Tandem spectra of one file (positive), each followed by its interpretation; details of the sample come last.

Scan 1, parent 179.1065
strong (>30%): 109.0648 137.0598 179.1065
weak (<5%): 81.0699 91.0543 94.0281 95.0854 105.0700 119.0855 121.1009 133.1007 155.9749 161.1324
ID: Ion formula C11H15O2+; adduct and structure open. Confidence 1.00. RT = 3.7 min.
Peak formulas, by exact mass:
  179.1065 C11H15O2+ precursor
  137.0598 C8H9O2+ (loss of C3H6)
  109.0648 C7H9O+ (loss of C4H6O)
  95.0854 C7H11+ (loss of C4H4O2)
  81.0699 C6H9+ (loss of C5H6O2)

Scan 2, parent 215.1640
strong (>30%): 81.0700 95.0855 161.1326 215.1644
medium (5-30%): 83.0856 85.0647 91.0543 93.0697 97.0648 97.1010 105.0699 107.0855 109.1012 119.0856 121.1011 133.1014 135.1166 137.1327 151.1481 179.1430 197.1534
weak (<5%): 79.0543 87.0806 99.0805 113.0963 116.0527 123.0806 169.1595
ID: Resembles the [M+H]+ spectrum of 3-Hydroxydecanoic acid (CCCCCCCC(O)CC(=O)O, m/z 189.1485); the precursor differs by +C2H2. Likely C12H22O3, observed as [M+H]+. Likely change: C2H2 more (two carbons and a double bond). The scaffold is a hypothesis. RT = 3.7 min.
Peak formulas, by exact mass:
  215.1644 C12H23O3+ precursor
  179.1430 C12H19O+ (loss of 2 H2O)
  161.1326 C12H17+ (loss of 3 H2O)
  137.1327 C10H17+ (loss of C2H6O3)
  135.1166 C10H15+ (loss of C2H8O3)
  133.1014 C10H13+ (loss of C2H10O3)
  121.1011 C9H13+ (loss of C3H10O3)
  119.0856 C9H11+ (loss of C3H12O3)
  113.0963 C7H13O+
  109.1012 C8H13+
  107.0855 C8H11+
  105.0699 C8H9+
  99.0805 C6H11O+
  97.1010 C7H13+
  97.0648 C6H9O+
  95.0855 C7H11+
  93.0697 C7H9+
  91.0543 C7H7+
  87.0806 C5H11O+
  85.0647 C5H9O+
  83.0856 C6H11+
  81.0700 C6H9+
  79.0543 C6H7+

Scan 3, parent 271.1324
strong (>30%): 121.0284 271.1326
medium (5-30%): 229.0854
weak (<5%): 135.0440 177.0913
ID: Ion formula C17H19O3+; adduct and structure open. Likely class: Benzene and substituted derivatives. Confidence 0.99. RT = 3.8 min.
Peak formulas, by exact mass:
  271.1326 C17H19O3+ precursor
  229.0854 C14H13O3+ (loss of C3H6)
  121.0284 C7H5O2+

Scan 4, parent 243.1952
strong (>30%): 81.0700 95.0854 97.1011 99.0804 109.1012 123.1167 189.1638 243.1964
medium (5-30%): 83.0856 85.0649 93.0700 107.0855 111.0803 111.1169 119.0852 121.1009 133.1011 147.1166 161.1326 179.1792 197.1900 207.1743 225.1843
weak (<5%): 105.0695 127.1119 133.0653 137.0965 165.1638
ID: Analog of 12-Hydroxy lauric acid (O=C(O)CCCCCCCCCCCO); mass difference +26.0157, +C2H2. Formula C14H26O3, [M+H]+. The link is tentative. RT = 4.6 min.
Peak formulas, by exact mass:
  243.1964 C14H27O3+ precursor
  225.1843 C14H25O2+ (loss of H2O)
  207.1743 C14H23O+ (loss of 2 H2O)
  189.1638 C14H21+ (loss of 3 H2O)
  165.1638 C12H21+ (loss of C2H6O3)
  161.1326 C12H17+ (loss of C2H10O3)
  147.1166 C11H15+ (loss of C3H12O3)
  133.1011 C10H13+
  123.1167 C9H15+
  121.1009 C9H13+
  119.0852 C9H11+
  111.1169 C8H15+
  111.0803 C7H11O+
  109.1012 C8H13+
  107.0855 C8H11+
  105.0695 C8H9+
  99.0804 C6H11O+
  97.1011 C7H13+
  95.0854 C7H11+
  93.0700 C7H9+
  85.0649 C5H9O+
  83.0856 C6H11+
  81.0700 C6H9+

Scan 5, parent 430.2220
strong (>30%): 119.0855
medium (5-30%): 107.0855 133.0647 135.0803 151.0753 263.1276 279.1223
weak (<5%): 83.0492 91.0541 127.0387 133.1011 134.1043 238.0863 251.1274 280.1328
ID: Ion C24H32NO6+, likely [M+NH4]+ of C24H28O6; structure open. Confidence 0.82. RT = 4.8 min.
Peak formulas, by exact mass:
  279.1223 C15H19O5+
  263.1276 C15H19O4+
  151.0753 C9H11O2+
  135.0803 C9H11O+
  133.0647 C9H9O+
  119.0855 C9H11+
  107.0855 C8H11+

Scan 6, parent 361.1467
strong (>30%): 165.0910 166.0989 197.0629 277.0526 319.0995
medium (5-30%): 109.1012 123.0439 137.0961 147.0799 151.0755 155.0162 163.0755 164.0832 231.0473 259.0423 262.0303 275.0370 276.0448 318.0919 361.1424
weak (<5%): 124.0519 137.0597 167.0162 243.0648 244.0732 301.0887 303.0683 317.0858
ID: Formula C20H24O4S ([M+H]+), rings plus double bonds: 9. No structure assigned. RT = 4.8 min.
Peak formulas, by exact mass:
  361.1424 C20H25O4S+ precursor
  319.0995 C17H19O4S+ (loss of C3H6)
  318.0919 C17H18O4S+•
  277.0526 C14H13O4S+ (loss of C6H12)
  276.0448 C14H12O4S+•
  275.0370 C14H11O4S+ (loss of C6H14)
  259.0423 C14H11O3S+
  231.0473 C13H11O2S+
  197.0629 C10H13O2S+
  167.0162 C8H7O2S+
  166.0989 C10H14O2+•
  165.0910 C10H13O2+
  163.0755 C10H11O2+
  155.0162 C7H7O2S+
  151.0755 C9H11O2+
  147.0799 C10H11O+
  137.0961 C9H13O+
  123.0439 C7H7O2+
  109.1012 C8H13+

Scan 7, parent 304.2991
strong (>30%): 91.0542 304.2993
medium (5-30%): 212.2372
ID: Ion formula C21H38N+; adduct and structure open. Likely class: Benzene and substituted derivatives. Confidence 1.00. RT = 5.0 min.
Peak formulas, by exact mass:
  304.2993 C21H38N+ precursor
  212.2372 C14H30N+ (loss of C7H8)
  91.0542 C7H7+

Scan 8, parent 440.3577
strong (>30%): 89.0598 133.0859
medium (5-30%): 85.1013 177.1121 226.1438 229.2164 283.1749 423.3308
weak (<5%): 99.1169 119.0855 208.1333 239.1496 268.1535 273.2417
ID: Ion C22H50NO7+, likely [M+NH4]+ of C22H46O7; structure open. Confidence 0.98. RT = 5.1 min.
Possible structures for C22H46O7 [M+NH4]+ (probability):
  CCCCCCCCCCOCCOCCOCCOCCOCCOCCO (0.45)
  CC(C)CCCCCCCOCCOCCOCCOCCOCCOCCO (0.06)
  none of these (0.49)
Peak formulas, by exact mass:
  423.3308 C22H47O7+ (loss of NH3)
  283.1749 C12H27O7+
  229.2164 C14H29O2+
  226.1438 C12H20NO3+
  177.1121 C8H17O4+
  133.0859 C6H13O3+
  119.0855 C9H11+
  89.0598 C4H9O2+
  85.1013 C6H13+

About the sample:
Organism: Homo sapiens
Acquired on: Q Exactive
Preparation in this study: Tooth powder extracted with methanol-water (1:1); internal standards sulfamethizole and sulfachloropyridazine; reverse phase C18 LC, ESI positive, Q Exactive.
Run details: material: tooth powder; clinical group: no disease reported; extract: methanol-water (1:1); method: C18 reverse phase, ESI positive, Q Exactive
Study: phase2 1000 teeth
Repository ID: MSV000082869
